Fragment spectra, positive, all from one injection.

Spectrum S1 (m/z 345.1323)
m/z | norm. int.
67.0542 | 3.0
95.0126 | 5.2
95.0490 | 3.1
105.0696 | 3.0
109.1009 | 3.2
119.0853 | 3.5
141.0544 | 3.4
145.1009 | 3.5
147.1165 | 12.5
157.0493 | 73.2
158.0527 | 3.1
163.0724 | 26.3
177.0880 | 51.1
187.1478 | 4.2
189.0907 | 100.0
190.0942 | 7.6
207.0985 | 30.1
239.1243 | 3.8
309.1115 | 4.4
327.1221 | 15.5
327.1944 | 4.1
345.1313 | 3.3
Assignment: Ion formula C19H21O6+; adduct and structure open. (p = 0.93). RT 246 s.
Peak assignments: 95.0126 C5H3O2+; 147.1165 C11H15+; 157.0493 C7H9O4+; 189.0907 C12H13O2+; 309.1115 C19H17O4+; 327.1221 C19H19O5+; 345.1313 C19H21O6+ (precursor)

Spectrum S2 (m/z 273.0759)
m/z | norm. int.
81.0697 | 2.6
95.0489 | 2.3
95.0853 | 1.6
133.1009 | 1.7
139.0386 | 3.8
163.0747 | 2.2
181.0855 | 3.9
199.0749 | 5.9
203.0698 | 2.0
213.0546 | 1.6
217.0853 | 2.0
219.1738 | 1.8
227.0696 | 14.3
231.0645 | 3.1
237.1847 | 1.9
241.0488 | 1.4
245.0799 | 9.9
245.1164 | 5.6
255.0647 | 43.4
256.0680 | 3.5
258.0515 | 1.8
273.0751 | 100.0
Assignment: Ion formula C15H13O5+; adduct and structure open. (p = 1.00). RT 250 s.
Peak assignments: 95.0489 C6H7O+; 139.0386 C7H7O3+; 199.0749 C13H11O2+; 203.0698 C12H11O3+; 217.0853 C13H13O3+; 227.0696 C14H11O3+; 231.0645 C13H11O4+; 245.0799 C14H13O4+; 255.0647 C15H11O4+; 273.0751 C15H13O5+ (precursor)

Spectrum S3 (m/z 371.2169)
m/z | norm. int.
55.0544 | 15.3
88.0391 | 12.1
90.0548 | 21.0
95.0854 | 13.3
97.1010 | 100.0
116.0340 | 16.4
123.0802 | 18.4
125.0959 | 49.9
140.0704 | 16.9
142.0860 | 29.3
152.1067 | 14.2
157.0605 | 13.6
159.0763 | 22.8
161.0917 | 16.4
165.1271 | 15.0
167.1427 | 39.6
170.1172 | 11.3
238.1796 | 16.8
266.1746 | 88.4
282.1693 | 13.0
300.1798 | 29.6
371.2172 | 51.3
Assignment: Ion formula C18H31N2O6+; adduct and structure open. Another ion of the same compound would help confirm this. (p = 0.90). RT 242 s.
Peak assignments: 55.0544 C4H7+; 88.0391 C3H6NO2+; 90.0548 C3H8NO2+; 95.0854 C7H11+; 97.1010 C7H13+; 116.0340 C4H6NO3+; 123.0802 C8H11O+; 125.0959 C8H13O+; 140.0704 C7H10NO2+; 142.0860 C7H12NO2+; 152.1067 C9H14NO+; 157.0605 C6H9N2O3+; 159.0763 C6H11N2O3+; 161.0917 C6H13N2O3+; 165.1271 C11H17O+; 167.1427 C11H19O+; 170.1172 C9H16NO2+; 238.1796 C14H24NO2+; 266.1746 C15H24NO3+; 282.1693 C15H24NO4+; 300.1798 C15H26NO5+; 371.2172 C18H31N2O6+ (precursor)

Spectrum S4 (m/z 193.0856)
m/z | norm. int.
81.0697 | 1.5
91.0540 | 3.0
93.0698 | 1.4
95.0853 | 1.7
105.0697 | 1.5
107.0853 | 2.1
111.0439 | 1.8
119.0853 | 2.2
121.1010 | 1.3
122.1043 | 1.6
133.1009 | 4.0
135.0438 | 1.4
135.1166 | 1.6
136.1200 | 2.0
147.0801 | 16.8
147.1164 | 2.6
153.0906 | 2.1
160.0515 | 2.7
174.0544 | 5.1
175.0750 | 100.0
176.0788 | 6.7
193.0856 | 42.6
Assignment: Likely formula C11H12O3 ([M+H]+, ion C11H13O3+). (p = 0.96). RT 235 s.
Peak assignments: 147.0801 C10H11O+; 175.0750 C11H11O2+; 193.0856 C11H13O3+ (precursor)
Chance of each structure for C11H12O3 [M+H]+: 5-Methylmellein, Cc1ccc(O)c2c1CC(C)OC2=O, p=13%; 8-methoxy-3-methyl-3,4-dihydro-1H-2-benzopyran-1-one, COc1cccc2c1C(=O)OC(C)C2, p=13%; 8-hydroxy-3,7-dimethyl-3,4-dihydroisochromen-1-one, Cc1ccc2c(c1O)C(=O)OC(C)C2, p=5%; 8-hydroxy-3,6-dimethyl-3,4-dihydroisochromen-1-one, Cc1cc(O)c2c(c1)CC(C)OC2=O, p=5%; other, p=64%

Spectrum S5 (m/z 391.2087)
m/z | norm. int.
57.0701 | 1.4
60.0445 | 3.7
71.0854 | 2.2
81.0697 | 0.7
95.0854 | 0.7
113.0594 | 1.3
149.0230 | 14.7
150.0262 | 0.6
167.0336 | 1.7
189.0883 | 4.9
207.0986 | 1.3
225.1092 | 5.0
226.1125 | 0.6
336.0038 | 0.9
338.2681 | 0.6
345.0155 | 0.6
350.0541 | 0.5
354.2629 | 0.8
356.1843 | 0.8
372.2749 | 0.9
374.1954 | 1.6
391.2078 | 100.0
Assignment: Ion formula C20H32NaO6+; adduct and structure open. (p = 0.97). RT 249 s.
Peak assignments: 57.0701 C4H9+; 71.0854 C5H11+; 81.0697 C6H9+; 95.0854 C7H11+; 113.0594 C6H9O2+; 149.0230 C8H5O3+; 167.0336 C8H7O4+; 189.0883 C10H14NaO2+; 207.0986 C10H16NaO3+; 225.1092 C10H18NaO4+; 391.2078 C20H32NaO6+ (precursor)

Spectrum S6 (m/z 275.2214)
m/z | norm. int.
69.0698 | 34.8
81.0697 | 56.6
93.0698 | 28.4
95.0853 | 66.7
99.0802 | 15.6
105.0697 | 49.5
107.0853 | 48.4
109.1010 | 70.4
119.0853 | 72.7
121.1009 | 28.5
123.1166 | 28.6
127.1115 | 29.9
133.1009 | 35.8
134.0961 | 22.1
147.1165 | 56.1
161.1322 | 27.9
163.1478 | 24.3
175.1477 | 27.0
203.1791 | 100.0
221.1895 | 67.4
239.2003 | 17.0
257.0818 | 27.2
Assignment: Likely formula C15H30O4 ([M+H]+, ion C15H31O4+). (p = 0.97). RT 248 s.
Peak assignments: 69.0698 C5H9+; 81.0697 C6H9+; 93.0698 C7H9+; 95.0853 C7H11+; 99.0802 C6H11O+; 105.0697 C8H9+; 107.0853 C8H11+; 109.1010 C8H13+; 119.0853 C9H11+; 123.1166 C9H15+; 127.1115 C8H15O+; 133.1009 C10H13+; 147.1165 C11H15+; 161.1322 C12H17+; 163.1478 C12H19+; 175.1477 C13H19+; 203.1791 C15H23+; 221.1895 C15H25O+; 239.2003 C15H27O2+

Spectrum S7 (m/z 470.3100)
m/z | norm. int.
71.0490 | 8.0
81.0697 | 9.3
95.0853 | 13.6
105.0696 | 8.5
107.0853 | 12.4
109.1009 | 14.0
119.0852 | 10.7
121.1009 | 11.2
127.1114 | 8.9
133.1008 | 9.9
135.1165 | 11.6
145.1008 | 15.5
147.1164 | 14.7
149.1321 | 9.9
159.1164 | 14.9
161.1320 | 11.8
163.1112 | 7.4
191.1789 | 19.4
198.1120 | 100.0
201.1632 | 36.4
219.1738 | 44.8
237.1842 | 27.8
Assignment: Ion formula C25H44NO7+; adduct and structure open. (p = 0.92). RT 236 s.
Peak assignments: 71.0490 C4H7O+; 81.0697 C6H9+; 95.0853 C7H11+; 105.0696 C8H9+; 107.0853 C8H11+; 109.1009 C8H13+; 119.0852 C9H11+; 127.1114 C8H15O+; 133.1008 C10H13+; 135.1165 C10H15+; 145.1008 C11H13+; 147.1164 C11H15+; 149.1321 C11H17+; 159.1164 C12H15+; 161.1320 C12H17+; 163.1112 C11H15O+; 191.1789 C14H23+; 198.1120 C10H16NO3+; 201.1632 C15H21+; 219.1738 C15H23O+; 237.1842 C15H25O2+

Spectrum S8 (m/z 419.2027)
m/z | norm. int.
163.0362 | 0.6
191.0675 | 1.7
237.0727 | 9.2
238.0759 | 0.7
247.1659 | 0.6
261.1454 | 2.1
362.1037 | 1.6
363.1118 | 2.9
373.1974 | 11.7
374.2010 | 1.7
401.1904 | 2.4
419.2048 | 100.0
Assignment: Likely formula C21H32O7 ([M+Na]+, ion C21H32NaO7+). (p = 0.96). RT 251 s.
Peak assignments: 163.0362 C7H8NaO3+; 191.0675 C9H12NaO3+; 237.0727 C10H14NaO5+; 247.1659 C14H24NaO2+; 261.1454 C14H22NaO3+; 373.1974 C20H30NaO5+; 419.2048 C21H32NaO7+ (precursor)

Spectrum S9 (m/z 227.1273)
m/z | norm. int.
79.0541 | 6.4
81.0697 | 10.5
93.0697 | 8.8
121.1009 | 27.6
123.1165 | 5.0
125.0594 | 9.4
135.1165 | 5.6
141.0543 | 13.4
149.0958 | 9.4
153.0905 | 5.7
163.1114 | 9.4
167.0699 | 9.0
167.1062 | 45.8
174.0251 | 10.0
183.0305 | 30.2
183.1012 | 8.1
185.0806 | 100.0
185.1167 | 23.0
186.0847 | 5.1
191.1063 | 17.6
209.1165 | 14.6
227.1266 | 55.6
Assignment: Likely formula C12H18O4 ([M+H]+, ion C12H19O4+). (p = 0.92). RT 250 s.
Peak assignments: 79.0541 C6H7+; 81.0697 C6H9+; 93.0697 C7H9+; 123.1165 C9H15+; 125.0594 C7H9O2+; 135.1165 C10H15+; 141.0543 C7H9O3+; 149.0958 C10H13O+; 153.0905 C9H13O2+; 163.1114 C11H15O+; 167.0699 C9H11O3+; 167.1062 C10H15O2+; 183.1012 C10H15O3+; 185.0806 C9H13O4+; 185.1167 C10H17O3+; 191.1063 C12H15O2+; 209.1165 C12H17O3+; 227.1266 C12H19O4+ (precursor)

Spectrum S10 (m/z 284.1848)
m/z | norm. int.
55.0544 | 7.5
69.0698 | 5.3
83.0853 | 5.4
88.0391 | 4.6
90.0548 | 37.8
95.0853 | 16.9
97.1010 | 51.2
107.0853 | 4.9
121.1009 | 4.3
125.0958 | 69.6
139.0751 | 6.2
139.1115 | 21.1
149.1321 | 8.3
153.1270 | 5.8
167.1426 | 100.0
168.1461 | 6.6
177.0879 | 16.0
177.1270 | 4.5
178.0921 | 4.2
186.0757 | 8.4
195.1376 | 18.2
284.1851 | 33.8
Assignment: Ion formula C15H26NO4+; adduct and structure open. Class: Carboxylic acids and derivatives. (p = 0.98). RT 251 s.
Peak assignments: 55.0544 C4H7+; 69.0698 C5H9+; 83.0853 C6H11+; 88.0391 C3H6NO2+; 90.0548 C3H8NO2+; 95.0853 C7H11+; 97.1010 C7H13+; 107.0853 C8H11+; 125.0958 C8H13O+; 139.0751 C8H11O2+; 139.1115 C9H15O+; 149.1321 C11H17+; 153.1270 C10H17O+; 167.1426 C11H19O+; 177.1270 C12H17O+; 186.0757 C8H12NO4+; 195.1376 C12H19O2+; 284.1851 C15H26NO4+ (precursor)

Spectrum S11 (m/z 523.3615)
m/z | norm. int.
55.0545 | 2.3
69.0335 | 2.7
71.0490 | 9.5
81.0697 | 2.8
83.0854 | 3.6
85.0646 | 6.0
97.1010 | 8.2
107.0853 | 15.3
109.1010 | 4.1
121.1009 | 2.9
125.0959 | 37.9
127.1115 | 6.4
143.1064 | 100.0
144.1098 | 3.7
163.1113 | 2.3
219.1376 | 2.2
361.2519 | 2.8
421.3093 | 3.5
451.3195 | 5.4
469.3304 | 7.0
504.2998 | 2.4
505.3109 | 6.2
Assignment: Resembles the [M+H]+ spectrum of Cycloastragenol (CC(C)(O)C1CCC(C)(C2C(O)CC3(C)C4CC(O)C5C(C)(C)C(O)CCC56CC46CCC23C)O1, m/z 491.3731); the precursor differs by +O2. Formula C30H50O7, [M+H]+. Most simply two more oxygens, position undetermined. Treat the relationship as a lead only. RT 251 s.
Peak assignments: 55.0545 C4H7+; 71.0490 C4H7O+; 81.0697 C6H9+; 83.0854 C6H11+; 85.0646 C5H9O+; 97.1010 C7H13+; 107.0853 C8H11+; 109.1010 C8H13+; 125.0959 C8H13O+; 127.1115 C8H15O+; 143.1064 C8H15O2+; 451.3195 C30H43O3+; 469.3304 C30H45O4+

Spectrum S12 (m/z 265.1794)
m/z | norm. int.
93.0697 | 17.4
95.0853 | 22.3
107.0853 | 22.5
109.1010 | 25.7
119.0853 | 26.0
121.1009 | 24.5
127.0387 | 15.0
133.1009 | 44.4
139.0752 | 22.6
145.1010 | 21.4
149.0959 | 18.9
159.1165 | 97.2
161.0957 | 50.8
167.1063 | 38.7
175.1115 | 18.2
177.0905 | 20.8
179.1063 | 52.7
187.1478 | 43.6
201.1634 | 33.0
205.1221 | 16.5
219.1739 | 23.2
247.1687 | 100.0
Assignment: Ion formula C16H25O3+; adduct and structure open. (p = 1.00). RT 248 s.
Peak assignments: 93.0697 C7H9+; 95.0853 C7H11+; 107.0853 C8H11+; 109.1010 C8H13+; 119.0853 C9H11+; 127.0387 C6H7O3+; 133.1009 C10H13+; 139.0752 C8H11O2+; 145.1010 C11H13+; 149.0959 C10H13O+; 159.1165 C12H15+; 161.0957 C11H13O+; 167.1063 C10H15O2+; 175.1115 C12H15O+; 177.0905 C11H13O2+; 179.1063 C11H15O2+; 187.1478 C14H19+; 201.1634 C15H21+; 205.1221 C13H17O2+; 219.1739 C15H23O+; 247.1687 C16H23O2+

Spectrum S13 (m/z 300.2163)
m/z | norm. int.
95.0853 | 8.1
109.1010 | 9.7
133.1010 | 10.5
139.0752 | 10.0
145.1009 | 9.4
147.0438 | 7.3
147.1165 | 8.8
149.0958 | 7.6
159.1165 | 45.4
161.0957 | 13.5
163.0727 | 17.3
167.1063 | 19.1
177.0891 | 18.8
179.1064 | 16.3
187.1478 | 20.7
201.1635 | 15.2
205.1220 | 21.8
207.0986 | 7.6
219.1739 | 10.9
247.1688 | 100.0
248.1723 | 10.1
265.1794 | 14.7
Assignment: Likely formula C16H26O4 ([M+NH4]+, ion C16H30NO4+). (p = 0.99). RT 248 s.
Peak assignments: 95.0853 C7H11+; 109.1010 C8H13+; 133.1010 C10H13+; 139.0752 C8H11O2+; 145.1009 C11H13+; 147.0438 C9H7O2+; 147.1165 C11H15+; 149.0958 C10H13O+; 159.1165 C12H15+; 161.0957 C11H13O+; 167.1063 C10H15O2+; 187.1478 C14H19+; 201.1635 C15H21+; 205.1220 C13H17O2+; 219.1739 C15H23O+; 247.1688 C16H23O2+; 265.1794 C16H25O3+
Chance of each structure for C16H26O4 [M+NH4]+: CC12CCC3C(C)(C)C(O)CC(O)C3(C)C1CC(=O)O2, p=11%; CC12CC(O)C3C(C)(C)C(O)CCC3(C)C1CC(=O)O2, p=6%; other, p=83%

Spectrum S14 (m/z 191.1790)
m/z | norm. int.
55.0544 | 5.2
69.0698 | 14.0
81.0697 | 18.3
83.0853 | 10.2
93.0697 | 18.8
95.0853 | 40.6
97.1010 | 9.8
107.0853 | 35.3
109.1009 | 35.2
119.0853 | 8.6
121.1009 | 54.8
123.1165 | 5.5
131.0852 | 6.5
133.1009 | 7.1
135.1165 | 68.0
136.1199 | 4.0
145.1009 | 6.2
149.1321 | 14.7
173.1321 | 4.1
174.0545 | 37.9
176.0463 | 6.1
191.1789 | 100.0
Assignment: Ion formula C14H23+; adduct and structure open. (p = 1.00). RT 240 s.
Peak assignments: 55.0544 C4H7+; 69.0698 C5H9+; 81.0697 C6H9+; 83.0853 C6H11+; 93.0697 C7H9+; 95.0853 C7H11+; 97.1010 C7H13+; 107.0853 C8H11+; 109.1009 C8H13+; 119.0853 C9H11+; 123.1165 C9H15+; 133.1009 C10H13+; 135.1165 C10H15+; 149.1321 C11H17+; 191.1789 C14H23+ (precursor)

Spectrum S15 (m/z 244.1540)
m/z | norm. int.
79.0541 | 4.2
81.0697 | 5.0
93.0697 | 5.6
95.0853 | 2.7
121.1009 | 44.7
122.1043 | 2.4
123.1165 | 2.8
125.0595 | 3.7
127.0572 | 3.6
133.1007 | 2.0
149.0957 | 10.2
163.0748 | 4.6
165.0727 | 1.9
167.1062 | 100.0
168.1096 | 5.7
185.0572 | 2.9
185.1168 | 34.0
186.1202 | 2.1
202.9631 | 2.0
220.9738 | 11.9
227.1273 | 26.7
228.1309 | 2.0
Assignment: Likely formula C12H18O4 ([M+NH4]+, ion C12H22NO4+). (p = 0.99). RT 238 s.
Peak assignments: 79.0541 C6H7+; 81.0697 C6H9+; 93.0697 C7H9+; 149.0957 C10H13O+; 163.0748 C10H11O2+; 167.1062 C10H15O2+; 185.1168 C10H17O3+; 227.1273 C12H19O4+

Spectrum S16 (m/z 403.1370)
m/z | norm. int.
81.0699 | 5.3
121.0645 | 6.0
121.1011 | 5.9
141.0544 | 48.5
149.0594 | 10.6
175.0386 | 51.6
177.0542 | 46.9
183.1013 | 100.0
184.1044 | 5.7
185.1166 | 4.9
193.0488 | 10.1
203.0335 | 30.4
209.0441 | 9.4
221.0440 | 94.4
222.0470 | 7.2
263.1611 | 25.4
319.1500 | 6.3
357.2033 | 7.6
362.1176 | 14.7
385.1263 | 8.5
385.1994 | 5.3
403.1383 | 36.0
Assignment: Likely formula C21H22O8 ([M+H]+, ion C21H23O8+). (p = 0.91). RT 244 s.
Peak assignments: 81.0699 C6H9+; 121.0645 C8H9O+; 141.0544 C7H9O3+; 149.0594 C9H9O2+; 175.0386 C10H7O3+; 177.0542 C10H9O3+; 183.1013 C10H15O3+; 185.1166 C10H17O3+; 193.0488 C10H9O4+; 203.0335 C11H7O4+; 209.0441 C10H9O5+; 221.0440 C11H9O5+; 385.1263 C21H21O7+; 403.1383 C21H23O8+ (precursor)

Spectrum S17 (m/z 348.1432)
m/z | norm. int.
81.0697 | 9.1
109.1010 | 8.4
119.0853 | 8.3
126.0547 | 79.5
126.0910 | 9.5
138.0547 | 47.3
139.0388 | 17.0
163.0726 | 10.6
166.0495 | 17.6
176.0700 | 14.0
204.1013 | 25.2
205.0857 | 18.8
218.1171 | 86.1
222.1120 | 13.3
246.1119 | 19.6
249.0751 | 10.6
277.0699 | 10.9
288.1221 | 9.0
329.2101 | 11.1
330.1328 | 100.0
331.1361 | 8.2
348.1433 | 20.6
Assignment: Likely formula C18H21NO6 ([M+H]+, ion C18H22NO6+). (p = 0.97). RT 246 s.
Peak assignments: 81.0697 C6H9+; 109.1010 C8H13+; 119.0853 C9H11+; 126.0547 C6H8NO2+; 126.0910 C7H12NO+; 138.0547 C7H8NO2+; 139.0388 C7H7O3+; 166.0495 C8H8NO3+; 176.0700 C10H10NO2+; 204.1013 C12H14NO2+; 205.0857 C12H13O3+; 218.1171 C13H16NO2+; 222.1120 C12H16NO3+; 246.1119 C14H16NO3+; 249.0751 C13H13O5+; 277.0699 C14H13O6+; 288.1221 C16H18NO4+; 330.1328 C18H20NO5+; 348.1433 C18H22NO6+ (precursor)

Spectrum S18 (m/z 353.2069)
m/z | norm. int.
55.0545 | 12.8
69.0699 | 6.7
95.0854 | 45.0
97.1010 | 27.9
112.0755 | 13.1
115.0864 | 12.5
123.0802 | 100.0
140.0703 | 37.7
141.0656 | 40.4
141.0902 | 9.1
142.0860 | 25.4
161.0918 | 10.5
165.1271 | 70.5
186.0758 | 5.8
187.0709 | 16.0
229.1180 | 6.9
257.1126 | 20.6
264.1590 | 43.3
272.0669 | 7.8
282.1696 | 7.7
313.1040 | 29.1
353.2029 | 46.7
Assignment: Ion formula C18H29N2O5+; adduct and structure open. (p = 0.93). RT 243 s.
Peak assignments: 55.0545 C4H7+; 69.0699 C5H9+; 95.0854 C7H11+; 97.1010 C7H13+; 112.0755 C6H10NO+; 115.0864 C5H11N2O+; 123.0802 C8H11O+; 140.0703 C7H10NO2+; 141.0656 C6H9N2O2+; 141.0902 C8H13O2+; 142.0860 C7H12NO2+; 161.0918 C6H13N2O3+; 165.1271 C11H17O+; 186.0758 C8H12NO4+; 187.0709 C7H11N2O4+; 229.1180 C10H17N2O4+; 257.1126 C11H17N2O5+; 264.1590 C15H22NO3+; 282.1696 C15H24NO4+; 353.2029 C18H29N2O5+ (precursor)

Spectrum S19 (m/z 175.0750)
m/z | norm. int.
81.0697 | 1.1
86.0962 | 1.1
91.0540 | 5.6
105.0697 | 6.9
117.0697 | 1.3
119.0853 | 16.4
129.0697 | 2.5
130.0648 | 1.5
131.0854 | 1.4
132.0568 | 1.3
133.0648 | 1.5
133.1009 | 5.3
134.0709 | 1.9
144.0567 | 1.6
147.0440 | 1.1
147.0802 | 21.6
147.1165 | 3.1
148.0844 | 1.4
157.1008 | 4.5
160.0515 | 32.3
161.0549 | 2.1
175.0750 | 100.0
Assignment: Ion formula C11H11O2+; adduct and structure open. (p = 1.00). RT 247 s.
Peak assignments: 91.0540 C7H7+; 105.0697 C8H9+; 117.0697 C9H9+; 119.0853 C9H11+; 129.0697 C10H9+; 131.0854 C10H11+; 133.0648 C9H9O+; 147.0802 C10H11O+; 160.0515 C10H8O2+•; 175.0750 C11H11O2+ (precursor)

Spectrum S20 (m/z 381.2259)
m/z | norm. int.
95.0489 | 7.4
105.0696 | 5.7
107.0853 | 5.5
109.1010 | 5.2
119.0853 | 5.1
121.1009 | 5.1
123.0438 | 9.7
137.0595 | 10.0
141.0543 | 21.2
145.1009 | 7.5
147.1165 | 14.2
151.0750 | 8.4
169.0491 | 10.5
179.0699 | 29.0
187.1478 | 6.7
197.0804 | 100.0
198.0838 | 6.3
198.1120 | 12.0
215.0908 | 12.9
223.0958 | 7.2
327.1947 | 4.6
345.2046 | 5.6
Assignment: Ion formula C21H33O6+; adduct and structure open. (p = 0.99). RT 246 s.
Peak assignments: 95.0489 C6H7O+; 105.0696 C8H9+; 107.0853 C8H11+; 109.1010 C8H13+; 119.0853 C9H11+; 123.0438 C7H7O2+; 137.0595 C8H9O2+; 141.0543 C7H9O3+; 145.1009 C11H13+; 147.1165 C11H15+; 151.0750 C9H11O2+; 169.0491 C8H9O4+; 179.0699 C10H11O3+; 187.1478 C14H19+; 197.0804 C10H13O4+; 215.0908 C10H15O5+; 223.0958 C12H15O4+; 327.1947 C21H27O3+; 345.2046 C21H29O4+

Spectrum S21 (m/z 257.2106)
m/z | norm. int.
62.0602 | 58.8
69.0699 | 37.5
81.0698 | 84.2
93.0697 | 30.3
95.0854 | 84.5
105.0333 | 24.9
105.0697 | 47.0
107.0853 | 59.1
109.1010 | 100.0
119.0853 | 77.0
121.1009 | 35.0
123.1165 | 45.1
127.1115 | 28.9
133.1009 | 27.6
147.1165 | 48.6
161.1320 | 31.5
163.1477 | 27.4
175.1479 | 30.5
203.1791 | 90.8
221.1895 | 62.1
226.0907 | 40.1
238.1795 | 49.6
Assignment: Ion formula C15H29O3+; adduct and structure open. (p = 0.99). RT 249 s.
Peak assignments: 69.0699 C5H9+; 81.0698 C6H9+; 93.0697 C7H9+; 95.0854 C7H11+; 105.0697 C8H9+; 107.0853 C8H11+; 109.1010 C8H13+; 119.0853 C9H11+; 123.1165 C9H15+; 127.1115 C8H15O+; 133.1009 C10H13+; 161.1320 C12H17+; 163.1477 C12H19+; 175.1479 C13H19+; 203.1791 C15H23+; 221.1895 C15H25O+

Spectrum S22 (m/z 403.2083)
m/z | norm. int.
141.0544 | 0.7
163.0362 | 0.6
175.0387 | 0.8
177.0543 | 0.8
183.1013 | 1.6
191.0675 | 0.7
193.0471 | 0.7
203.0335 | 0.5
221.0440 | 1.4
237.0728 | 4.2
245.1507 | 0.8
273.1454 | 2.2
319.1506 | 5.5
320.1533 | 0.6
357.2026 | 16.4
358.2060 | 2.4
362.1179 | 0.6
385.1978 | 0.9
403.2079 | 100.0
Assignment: Likely formula C21H32O6 ([M+Na]+, ion C21H32NaO6+). (p = 0.94). RT 247 s.
Peak assignments: 141.0544 C7H9O3+; 175.0387 C10H7O3+; 177.0543 C10H9O3+; 183.1013 C10H15O3+; 191.0675 C9H12NaO3+; 193.0471 C8H10NaO4+; 221.0440 C11H9O5+; 237.0728 C10H14NaO5+; 245.1507 C14H22NaO2+; 273.1454 C15H22NaO3+; 319.1506 C16H24NaO5+; 357.2026 C20H30NaO4+; 385.1978 C21H30NaO5+; 403.2079 C21H32NaO6+ (precursor)

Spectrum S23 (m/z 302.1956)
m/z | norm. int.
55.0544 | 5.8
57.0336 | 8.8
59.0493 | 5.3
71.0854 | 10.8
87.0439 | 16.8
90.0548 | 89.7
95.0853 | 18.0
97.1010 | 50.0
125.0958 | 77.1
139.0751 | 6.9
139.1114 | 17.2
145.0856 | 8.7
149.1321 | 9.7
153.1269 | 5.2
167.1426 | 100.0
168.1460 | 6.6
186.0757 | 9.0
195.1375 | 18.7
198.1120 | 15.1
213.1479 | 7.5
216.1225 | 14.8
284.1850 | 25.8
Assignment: Likely formula C15H27NO5 ([M+H]+, ion C15H28NO5+). Class: Carboxylic acids and derivatives. (p = 0.98). RT 251 s.
Peak assignments: 55.0544 C4H7+; 57.0336 C3H5O+; 59.0493 C3H7O+; 71.0854 C5H11+; 87.0439 C4H7O2+; 90.0548 C3H8NO2+; 95.0853 C7H11+; 97.1010 C7H13+; 125.0958 C8H13O+; 139.0751 C8H11O2+; 139.1114 C9H15O+; 145.0856 C7H13O3+; 149.1321 C11H17+; 153.1269 C10H17O+; 167.1426 C11H19O+; 186.0757 C8H12NO4+; 195.1375 C12H19O2+; 198.1120 C10H16NO3+; 213.1479 C12H21O3+; 216.1225 C10H18NO4+; 284.1850 C15H26NO4+

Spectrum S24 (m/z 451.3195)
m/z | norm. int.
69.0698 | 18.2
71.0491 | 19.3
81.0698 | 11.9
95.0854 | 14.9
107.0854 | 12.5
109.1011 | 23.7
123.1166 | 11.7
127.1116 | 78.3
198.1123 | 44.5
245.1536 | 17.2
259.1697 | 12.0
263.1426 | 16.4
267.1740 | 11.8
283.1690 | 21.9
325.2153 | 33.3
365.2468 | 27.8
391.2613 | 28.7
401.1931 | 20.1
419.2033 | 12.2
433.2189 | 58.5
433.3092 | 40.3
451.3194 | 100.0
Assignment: Ion formula C30H43O3+; adduct and structure open. (p = 1.00). RT 245 s.
Peak assignments: 69.0698 C5H9+; 71.0491 C4H7O+; 81.0698 C6H9+; 95.0854 C7H11+; 107.0854 C8H11+; 109.1011 C8H13+; 123.1166 C9H15+; 127.1116 C8H15O+; 245.1536 C16H21O2+; 259.1697 C17H23O2+; 263.1426 C19H19O+; 267.1740 C19H23O+; 283.1690 C19H23O2+; 325.2153 C22H29O2+; 365.2468 C25H33O2+; 391.2613 C27H35O2+; 433.3092 C30H41O2+; 451.3194 C30H43O3+ (precursor)

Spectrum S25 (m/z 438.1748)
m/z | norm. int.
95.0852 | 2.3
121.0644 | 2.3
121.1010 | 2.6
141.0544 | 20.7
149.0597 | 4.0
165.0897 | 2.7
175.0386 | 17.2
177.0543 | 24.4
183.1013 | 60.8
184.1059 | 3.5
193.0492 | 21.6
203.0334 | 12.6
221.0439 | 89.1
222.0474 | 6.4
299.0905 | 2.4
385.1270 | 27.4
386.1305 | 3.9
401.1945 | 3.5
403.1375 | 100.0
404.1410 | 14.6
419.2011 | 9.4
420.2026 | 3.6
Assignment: Likely formula C21H24O9 ([M+NH4]+, ion C21H28NO9+). (p = 0.99). RT 234 s.
Peak assignments: 141.0544 C7H9O3+; 149.0597 C9H9O2+; 175.0386 C10H7O3+; 177.0543 C10H9O3+; 183.1013 C10H15O3+; 193.0492 C10H9O4+; 203.0334 C11H7O4+; 221.0439 C11H9O5+; 385.1270 C21H21O7+; 403.1375 C21H23O8+

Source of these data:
Organism or sample type: Alternaria
MS platform: Q Exactive
Extract: ethyl acetate
Time: 3 weeks
Material: fungal culture extract
Method: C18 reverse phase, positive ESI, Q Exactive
Title: Chemical and Genetic Fungal Diversity
MassIVE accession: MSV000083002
